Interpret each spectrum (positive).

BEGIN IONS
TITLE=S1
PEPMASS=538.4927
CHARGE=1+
72.0806 3
113.0957 4
156.1379 6 C9H18NO+
170.1535 100 C10H20NO+
171.1569 5
184.1693 3
352.3201 6 C22H42NO2+ (C10H22N2O lost)
456.1715 2
497.2776 6
520.4826 2
521.4654 3
538.4933 75 C32H64N3O3+ (precursor)
END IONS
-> Ion C32H64N3O3+, likely [M+H]+ of C32H63N3O3; structure open. (p = 0.83). Retention 7.3 min.

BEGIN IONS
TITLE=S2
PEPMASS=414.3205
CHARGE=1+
57.0700 20 C4H9+
58.0653 10
71.0854 45 C5H11+
85.1009 27 C6H13+
89.0594 55
119.0852 10 C9H11+
121.0645 66 C8H9O+
133.0856 27
161.1320 16 C12H17+
165.0906 44 C10H13O2+
209.1166 11 C12H17O3+
271.1534 100 C14H23O5+ (C9H21N lost)
271.2029 32
397.2936 9 C23H41O5+ (NH3 lost)
END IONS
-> Ion formula C23H44NO5+; adduct and structure open. (p = 1.00). Retention 7.1 min.

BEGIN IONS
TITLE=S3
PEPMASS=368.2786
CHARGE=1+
60.0445 29 C2H6NO+
67.0542 10 C5H7+
81.0697 27 C6H9+
88.0391 12 C3H6NO2+
95.0853 20 C7H11+
98.0234 11 C4H4NO2+
106.0496 100 C3H8NO3+
185.1320 15 C14H17+ (C7H21NO4 lost)
225.1631 20
256.1325 11
282.1479 12
288.1586 14
300.1587 21
324.1948 22
END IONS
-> Ion formula C21H38NO4+; adduct and structure open. Likely class: Carboxylic acids and derivatives. (p = 1.00). Retention 7.0 min.

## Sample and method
Sample origin: Alternaria
MS platform: Q Exactive
Material: fungal culture extract
Extract: ethyl acetate
Method: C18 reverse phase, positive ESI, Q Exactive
Time: 3 weeks
Study: Chemical and Genetic Fungal Diversity
